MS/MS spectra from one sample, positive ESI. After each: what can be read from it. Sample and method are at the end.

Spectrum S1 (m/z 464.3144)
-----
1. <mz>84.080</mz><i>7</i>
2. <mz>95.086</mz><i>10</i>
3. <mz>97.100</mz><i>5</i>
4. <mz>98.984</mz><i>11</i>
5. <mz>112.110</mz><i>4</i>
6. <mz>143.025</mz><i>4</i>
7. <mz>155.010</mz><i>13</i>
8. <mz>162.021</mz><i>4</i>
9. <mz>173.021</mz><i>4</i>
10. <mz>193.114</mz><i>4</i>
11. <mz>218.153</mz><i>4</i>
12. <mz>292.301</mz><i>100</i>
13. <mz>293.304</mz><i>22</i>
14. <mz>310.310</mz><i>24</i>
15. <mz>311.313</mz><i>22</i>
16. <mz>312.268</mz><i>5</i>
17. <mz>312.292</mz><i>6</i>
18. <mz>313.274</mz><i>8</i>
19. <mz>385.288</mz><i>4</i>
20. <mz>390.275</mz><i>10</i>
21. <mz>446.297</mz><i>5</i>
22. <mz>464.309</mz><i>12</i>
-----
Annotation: Ion C23H47NO6P+, likely [M+H]+ of C23H46NO6P; structure open. Class: Glycerophospholipids. Confidence 0.92. Observed at 7.1 min.
Peaks: 84.080 C5H10N+; 95.086 C7H11+; 98.984 H4O4P+; 155.010 C3H8O5P+; 173.021 C3H10O6P+; 218.153 C14H20NO+; 292.301 C20H38N+; 310.310 C20H40NO+; 312.268 C22H34N+; 313.274 C19H37O3+; 385.288 C22H42O3P+; 390.275 C20H41NO4P+; 464.309 C23H47NO6P+ precursor
Structure candidates for C23H46NO6P [M+H]+, most likely first: CCCCCC=CCC=CCCCCCCCCNCCOP(=O)(O)OCC(O)CO (in silico): 14%; not listed: 86%

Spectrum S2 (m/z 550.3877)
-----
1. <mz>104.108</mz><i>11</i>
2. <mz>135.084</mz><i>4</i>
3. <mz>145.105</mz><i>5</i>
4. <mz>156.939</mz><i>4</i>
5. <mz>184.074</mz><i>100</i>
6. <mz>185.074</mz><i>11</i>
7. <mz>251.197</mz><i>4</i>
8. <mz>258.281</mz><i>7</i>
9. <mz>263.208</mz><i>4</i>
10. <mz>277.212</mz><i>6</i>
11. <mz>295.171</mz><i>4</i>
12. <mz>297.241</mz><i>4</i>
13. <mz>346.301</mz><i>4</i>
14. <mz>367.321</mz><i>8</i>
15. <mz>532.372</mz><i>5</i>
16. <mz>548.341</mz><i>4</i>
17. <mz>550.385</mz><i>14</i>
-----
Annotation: [M+H]+ of LPC 20:1, C28H56NO7P (rule-based lipid annotation). Observed at 7.6 min.
Peaks: 104.108 C5H14NO+; 184.074 C12H10NO+; 295.171 C20H23O2+; 297.241 C18H33O3+; 367.321 C23H43O3+; 532.372 C28H55NO6P+; 550.385 C28H57NO7P+ precursor

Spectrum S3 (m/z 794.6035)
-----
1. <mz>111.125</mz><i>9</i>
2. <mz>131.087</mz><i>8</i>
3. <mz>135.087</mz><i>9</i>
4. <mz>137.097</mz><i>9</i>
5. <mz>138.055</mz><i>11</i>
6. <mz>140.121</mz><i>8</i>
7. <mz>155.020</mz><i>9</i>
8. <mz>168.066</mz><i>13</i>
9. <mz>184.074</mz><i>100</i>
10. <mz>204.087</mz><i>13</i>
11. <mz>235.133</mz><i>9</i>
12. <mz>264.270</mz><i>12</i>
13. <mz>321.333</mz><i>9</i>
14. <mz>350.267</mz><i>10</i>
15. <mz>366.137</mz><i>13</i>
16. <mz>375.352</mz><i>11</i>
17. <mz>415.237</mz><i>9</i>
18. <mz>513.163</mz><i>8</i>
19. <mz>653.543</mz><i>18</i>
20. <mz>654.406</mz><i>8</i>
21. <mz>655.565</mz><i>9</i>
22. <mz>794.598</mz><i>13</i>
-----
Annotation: [M+H]+ of PC O-38:5, C46H84NO7P (rule-based lipid annotation). Observed at 7.8 min.
Peaks: 138.055 C7H8NO2+; 168.066 C8H10NO3+; 184.074 C5H15NO4P+; 235.133 C14H19O3+; 350.267 C21H36NO3+; 415.237 C25H36O3P+; 655.565 C43H75O4+; 794.598 C46H85NO7P+ precursor

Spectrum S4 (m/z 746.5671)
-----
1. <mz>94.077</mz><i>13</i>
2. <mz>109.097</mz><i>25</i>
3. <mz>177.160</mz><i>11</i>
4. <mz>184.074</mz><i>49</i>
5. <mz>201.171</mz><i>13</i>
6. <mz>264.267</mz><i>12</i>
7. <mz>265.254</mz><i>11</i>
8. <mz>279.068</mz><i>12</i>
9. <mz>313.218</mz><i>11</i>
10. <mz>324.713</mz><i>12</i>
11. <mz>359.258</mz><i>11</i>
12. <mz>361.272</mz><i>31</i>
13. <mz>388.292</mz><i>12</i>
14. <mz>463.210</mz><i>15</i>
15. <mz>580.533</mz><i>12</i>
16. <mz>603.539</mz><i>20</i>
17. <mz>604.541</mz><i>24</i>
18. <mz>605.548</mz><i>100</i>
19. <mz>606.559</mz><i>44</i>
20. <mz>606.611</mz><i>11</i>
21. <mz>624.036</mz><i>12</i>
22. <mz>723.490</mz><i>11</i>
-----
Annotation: The ion is C41H81NO8P+. Class: Glycerophospholipids. Confidence 0.93. Observed at 11.2 min.
Peaks: 184.074 C5H15NO4P+; 264.267 C18H34N+; 313.218 C21H29O2+; 359.258 C23H35O3+; 361.272 C23H37O3+; 604.541 C35H75NO4P+; 605.548 C39H73O4+; 606.559 C35H77NO4P+

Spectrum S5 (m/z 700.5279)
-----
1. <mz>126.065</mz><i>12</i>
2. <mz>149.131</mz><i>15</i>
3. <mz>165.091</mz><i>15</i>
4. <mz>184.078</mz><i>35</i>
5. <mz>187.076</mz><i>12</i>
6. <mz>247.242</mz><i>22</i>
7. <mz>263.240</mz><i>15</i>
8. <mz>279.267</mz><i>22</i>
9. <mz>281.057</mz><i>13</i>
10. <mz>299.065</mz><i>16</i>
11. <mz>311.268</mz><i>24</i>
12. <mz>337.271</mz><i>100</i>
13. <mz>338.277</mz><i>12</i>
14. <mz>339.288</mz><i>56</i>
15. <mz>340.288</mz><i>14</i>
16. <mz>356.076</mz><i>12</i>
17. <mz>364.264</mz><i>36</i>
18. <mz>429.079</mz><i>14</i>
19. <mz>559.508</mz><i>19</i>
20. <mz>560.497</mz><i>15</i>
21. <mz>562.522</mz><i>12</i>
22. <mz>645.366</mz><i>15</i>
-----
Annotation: The ion is C39H75NO7P+. Class: Glycerophospholipids. Confidence 0.99. Observed at 12.4 min.
Peaks: 165.091 C10H13O2+; 187.076 C12H11O2+; 247.242 C18H31+; 279.267 C19H35O+; 337.271 C21H37O3+; 339.288 C21H39O3+; 364.264 C25H34NO+; 559.508 C37H67O3+; 562.522 C36H68NO3+

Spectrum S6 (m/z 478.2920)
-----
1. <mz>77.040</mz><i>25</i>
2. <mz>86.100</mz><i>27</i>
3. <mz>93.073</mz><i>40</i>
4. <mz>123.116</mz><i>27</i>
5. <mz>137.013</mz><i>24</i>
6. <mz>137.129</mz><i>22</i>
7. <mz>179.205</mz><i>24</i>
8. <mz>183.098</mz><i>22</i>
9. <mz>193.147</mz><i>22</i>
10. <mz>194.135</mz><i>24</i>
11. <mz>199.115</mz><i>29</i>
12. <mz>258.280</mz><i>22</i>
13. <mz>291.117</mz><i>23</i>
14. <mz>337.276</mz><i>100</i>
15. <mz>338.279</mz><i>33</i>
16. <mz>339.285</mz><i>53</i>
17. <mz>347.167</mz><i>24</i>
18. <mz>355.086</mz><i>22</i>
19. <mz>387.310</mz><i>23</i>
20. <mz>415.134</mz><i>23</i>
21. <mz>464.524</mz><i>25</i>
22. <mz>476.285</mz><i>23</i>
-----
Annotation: Fragments are those of a lysophosphatidylethanolamine. Mass fits LPE 18:2, C23H44NO7P, as [M+H]+. Observed at 13.2 min.
Peaks: 123.116 C9H15+; 193.147 C12H19NO+•; 258.280 C16H36NO+; 337.276 C21H37O3+

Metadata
Organism listed for the study: Pseudomonas aeruginosa group
Acquired on: maXis
Material: sputum (uncultured)
Health: cystic fibrosis
Study: WinCF pH Experiments
Keywords: cystic fibrosis
